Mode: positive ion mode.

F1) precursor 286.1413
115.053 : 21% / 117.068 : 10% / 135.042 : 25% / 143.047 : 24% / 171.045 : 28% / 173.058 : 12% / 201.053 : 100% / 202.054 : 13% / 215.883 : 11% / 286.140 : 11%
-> The ion is C17H20NO3+. Estimated probability 0.99. tR 7.3 min.
Peak formulas, by exact mass: 286.140 = C17H20NO3+ (precursor) | 201.053 = C12H9O3+ loss of C5H11N | 173.058 = C11H9O2+ | 143.047 = C10H7O+ | 135.042 = C8H7O2+ | 117.068 = C9H9+ | 115.053 = C9H7+

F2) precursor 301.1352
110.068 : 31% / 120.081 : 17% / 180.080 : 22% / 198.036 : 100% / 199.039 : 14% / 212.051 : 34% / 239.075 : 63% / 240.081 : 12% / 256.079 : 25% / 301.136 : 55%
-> Likely formula C17H20N2OS ([M+H]+, ion C17H21N2OS+). Estimated probability 0.94. tR 3.7 min.
Peak formulas, by exact mass: 301.136 = C17H21N2OS+ (precursor) | 256.079 = C15H14NOS+ loss of C2H7N | 212.051 = C13H10NS+ loss of C4H11NO | 198.036 = C12H8NS+ | 180.080 = C13H10N+
Structure candidates for C17H20N2OS [M+H]+, most likely first: Promethazine sulfoxide, CC(CN1c2ccccc2S(=O)c2ccccc21)N(C)C: 45% | promazine sulfoxide, CN(C)CCCN1c2ccccc2S(=O)c2ccccc21: 18% | CN(C)CCC[N+]1([O-])c2ccccc2Sc2ccccc21: 5% | something else: 32%

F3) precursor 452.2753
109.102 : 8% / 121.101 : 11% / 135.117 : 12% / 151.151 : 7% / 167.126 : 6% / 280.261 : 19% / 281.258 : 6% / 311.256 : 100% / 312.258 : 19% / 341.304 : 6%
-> The ion is C21H43NO7P+. Estimated probability 0.99. tR 8.2 min.
Peak formulas, by exact mass: 311.256 = C19H35O3+ | 280.261 = C18H34NO+ | 135.117 = C10H15+ | 121.101 = C9H13+

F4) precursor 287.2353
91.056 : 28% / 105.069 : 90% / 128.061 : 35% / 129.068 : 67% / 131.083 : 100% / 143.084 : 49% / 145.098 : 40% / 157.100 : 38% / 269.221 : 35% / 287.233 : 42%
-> The ion is C20H31O+. Estimated probability 0.97. tR 10.9 min.
Peak formulas, by exact mass: 287.233 = C20H31O+ (precursor) | 157.100 = C12H13+ | 143.084 = C11H11+ | 131.083 = C10H11+ | 129.068 = C10H9+ | 105.069 = C8H9+

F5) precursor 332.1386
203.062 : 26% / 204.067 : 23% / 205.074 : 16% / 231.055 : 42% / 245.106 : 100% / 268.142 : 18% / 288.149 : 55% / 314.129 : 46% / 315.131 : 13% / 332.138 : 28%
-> Likely formula C17H18FN3O3 ([M+H]+, ion C17H19FN3O3+). Estimated probability 0.98. tR 3.7 min.
Peak formulas, by exact mass: 332.138 = C17H19FN3O3+ (precursor) | 314.129 = C17H17FN3O2+ loss of H2O | 288.149 = C16H19FN3O+ loss of CO2 | 231.055 = C12H8FN2O2+ | 203.062 = C11H8FN2O+

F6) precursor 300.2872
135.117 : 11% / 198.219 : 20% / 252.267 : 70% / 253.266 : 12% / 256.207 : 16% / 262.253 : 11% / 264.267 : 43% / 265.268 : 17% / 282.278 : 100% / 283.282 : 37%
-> C18H37NO2, [M+H]+: SPB 18:1;O2 or an isomer (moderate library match). tR 8.2 min.
Peak formulas, by exact mass: 282.278 = C18H36NO+ loss of H2O | 264.267 = C18H34N+ loss of 2 H2O | 252.267 = C17H34N+ loss of CH4O2 | 198.219 = C13H28N+ | 135.117 = C10H15+

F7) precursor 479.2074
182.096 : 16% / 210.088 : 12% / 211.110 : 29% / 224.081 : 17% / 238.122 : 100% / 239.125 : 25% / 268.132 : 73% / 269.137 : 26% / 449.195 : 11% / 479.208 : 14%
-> Likely formula C28H31ClN2O3 ([M+H]+, ion C28H32ClN2O3+). Estimated probability 0.97. tR 5.8 min.
Peak formulas, by exact mass: 479.208 = C28H32ClN2O3+ (precursor) | 449.195 = C27H30ClN2O2+ loss of CH2O | 268.132 = C17H18NO2+ | 238.122 = C16H16NO+ | 224.081 = C12H15ClNO+ | 182.096 = C13H12N+

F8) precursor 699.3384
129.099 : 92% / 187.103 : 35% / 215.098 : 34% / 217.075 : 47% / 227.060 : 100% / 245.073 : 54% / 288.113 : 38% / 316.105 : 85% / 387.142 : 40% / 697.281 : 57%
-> Formula only (level 4): C37H43FN8O5, [M+H]+. tR 3.6 min.

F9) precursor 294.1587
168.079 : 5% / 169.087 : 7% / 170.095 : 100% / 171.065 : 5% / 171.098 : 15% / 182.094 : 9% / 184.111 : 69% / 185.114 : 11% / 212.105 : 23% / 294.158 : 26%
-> [M+H]+, C18H19N3O, Cc1nccn1CC1CCc2c(c3ccccc3n2C)C1=O, ondansetron [level 2]. tR 4.0 min.
Peak formulas, by exact mass: 294.158 = C18H20N3O+ (precursor) | 212.105 = C14H14NO+ from *CC1CCc2c(c3ccccc3n2C)C1=O | 184.111 = C13H14N+ | 182.094 = C13H12N+ | 170.095 = C12H12N+ | 168.079 = C12H10N+

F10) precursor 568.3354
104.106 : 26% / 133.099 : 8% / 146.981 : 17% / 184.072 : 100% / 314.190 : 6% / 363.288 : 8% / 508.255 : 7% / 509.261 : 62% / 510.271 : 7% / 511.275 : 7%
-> The ion is C28H52NNaO7P+. This ion alone may not settle the call. Estimated probability 0.95. tR 8.8 min.
Peak formulas, by exact mass: 511.275 = C25H45NaO7P+ loss of C3H7N | 509.261 = C25H43NaO7P+ loss of C3H9N | 146.981 = C2H5NaO4P+ | 104.106 = C5H14NO+

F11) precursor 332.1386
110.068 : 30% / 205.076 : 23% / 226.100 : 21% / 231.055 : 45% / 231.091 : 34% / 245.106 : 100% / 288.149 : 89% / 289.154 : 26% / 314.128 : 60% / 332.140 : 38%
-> Likely formula C17H18FN3O3 ([M+H]+, ion C17H19FN3O3+). Estimated probability 0.94. tR 3.0 min.
Peak formulas, by exact mass: 332.140 = C17H19FN3O3+ (precursor) | 314.128 = C17H17FN3O2+ loss of H2O | 288.149 = C16H19FN3O+ loss of CO2 | 231.055 = C12H8FN2O2+ | 226.100 = C15H13FN+

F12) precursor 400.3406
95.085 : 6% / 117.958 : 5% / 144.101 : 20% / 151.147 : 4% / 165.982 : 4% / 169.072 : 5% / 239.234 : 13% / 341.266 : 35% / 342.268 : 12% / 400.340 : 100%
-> The ion is C23H46NO4+. Estimated probability 0.99. tR 9.1 min.
Peak formulas, by exact mass: 400.340 = C23H46NO4+ (precursor) | 341.266 = C20H37O4+ loss of C3H9N | 239.234 = C16H31O+ | 151.147 = C11H19+ | 144.101 = C7H14NO2+ | 95.085 = C7H11+

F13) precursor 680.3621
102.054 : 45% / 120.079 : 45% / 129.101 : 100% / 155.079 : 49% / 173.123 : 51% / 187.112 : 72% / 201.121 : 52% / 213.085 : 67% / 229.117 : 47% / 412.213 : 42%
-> C38H44F2N9O+ fits the precursor and fragments; [M+H]+ of C38H43F2N9O. Structure not assigned. tR 4.7 min.
Peak formulas, by exact mass: 229.117 = C11H13N6+ | 213.085 = C10H9N6+

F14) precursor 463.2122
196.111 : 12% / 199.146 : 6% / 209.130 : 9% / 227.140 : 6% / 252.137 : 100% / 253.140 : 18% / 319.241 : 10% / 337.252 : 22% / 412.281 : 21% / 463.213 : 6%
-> [M+H]+ of C28H31ClN2O2: desmethyl loperamide, CNC(=O)C(CCN1CCC(O)(c2ccc(Cl)cc2)CC1)(c1ccccc1)c1ccccc1. Likely class: Benzene and substituted derivatives. Estimated probability 0.94. tR 6.3 min.
Peak formulas, by exact mass: 463.213 = C28H32ClN2O2+ (precursor) | 319.241 = C24H31+ | 252.137 = C17H18NO+ from *CCC(C(=O)NC)(c1ccccc1)c1ccccc1 | 227.140 = C16H19O+ | 199.146 = C15H19+
Structure candidates for C28H31ClN2O2 [M+H]+, most likely first: desmethyl loperamide, CNC(=O)C(CCN1CCC(O)(c2ccc(Cl)cc2)CC1)(c1ccccc1)c1ccccc1: 94% | something else: 6%

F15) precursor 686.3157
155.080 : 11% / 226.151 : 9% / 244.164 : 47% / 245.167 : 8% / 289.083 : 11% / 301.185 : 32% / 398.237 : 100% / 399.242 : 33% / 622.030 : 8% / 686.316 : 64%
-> Likely formula C29H47N7O10S ([M+H]+, ion C29H48N7O10S+). Estimated probability 0.90. tR 2.3 min.
Peak formulas, by exact mass: 686.316 = C29H48N7O10S+ (precursor) | 301.185 = C13H25N4O4+ | 244.164 = C11H22N3O3+ | 155.080 = C7H11N2O2+
Structure candidates for C29H47N7O10S [M+H]+, most likely first: CSCCC(NC(C)=O)C(=O)NC(CC(=O)O)C(=O)N1CCCC1C(=O)NCC(=O)N1CCCC1C(=O)NC(CCCCN)C(=O)O (in silico): 21% | something else: 79%

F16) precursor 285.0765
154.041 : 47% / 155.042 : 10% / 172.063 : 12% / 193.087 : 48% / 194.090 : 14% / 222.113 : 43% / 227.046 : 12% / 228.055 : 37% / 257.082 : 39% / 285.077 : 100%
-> Likely formula C16H13ClN2O ([M+H]+, ion C16H14ClN2O+). Likely class: Benzodiazepines. Estimated probability 0.98. tR 6.4 min.
Peak formulas, by exact mass: 285.077 = C16H14ClN2O+ (precursor) | 257.082 = C15H14ClN2+ loss of CO | 228.055 = C14H11ClN+ loss of C2H3NO | 154.041 = C8H9ClN+

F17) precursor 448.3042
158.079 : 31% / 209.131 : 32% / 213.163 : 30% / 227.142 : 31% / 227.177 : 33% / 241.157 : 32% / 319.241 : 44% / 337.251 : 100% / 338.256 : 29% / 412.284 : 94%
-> The ion is C26H42NO5+. Likely class: Steroids and steroid derivatives. Estimated probability 1.00. tR 6.2 min.
Peak formulas, by exact mass: 412.284 = C26H38NO3+ loss of 2 H2O | 337.251 = C24H33O+ | 319.241 = C24H31+ | 241.157 = C17H21O+ | 227.177 = C17H23+ | 227.142 = C16H19O+ | 213.163 = C16H21+ | 209.131 = C16H17+ | 158.079 = C7H12NO3+

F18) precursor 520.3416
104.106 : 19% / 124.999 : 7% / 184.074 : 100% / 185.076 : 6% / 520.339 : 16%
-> The ion is C26H51NO7P+. Estimated probability 1.00. tR 8.5 min.
Peak formulas, by exact mass: 520.339 = C26H51NO7P+ (precursor) | 124.999 = C2H6O4P+ | 104.106 = C5H14NO+

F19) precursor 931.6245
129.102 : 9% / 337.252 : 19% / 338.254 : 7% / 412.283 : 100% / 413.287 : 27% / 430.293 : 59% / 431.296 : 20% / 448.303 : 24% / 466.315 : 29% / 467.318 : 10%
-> The ion is C52H87N2O12+. Estimated probability 1.00. tR 6.2 min.
Peak formulas, by exact mass: 466.315 = C26H44NO6+ | 448.303 = C26H42NO5+ | 430.293 = C26H40NO4+ | 412.283 = C26H38NO3+ | 337.252 = C24H33O+
Structure candidates for C26H43NO6 [2M+H]+, most likely first: glycocholic acid, CC(CCC(=O)NCC(=O)O)C1CCC2C3C(O)CC4CC(O)CCC4(C)C3CC(O)C12C: 30% | something else: 70%

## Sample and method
Organism: Homo sapiens
Instrument: maXis
This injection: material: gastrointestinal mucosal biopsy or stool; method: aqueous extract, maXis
Study: Human dataset
MassIVE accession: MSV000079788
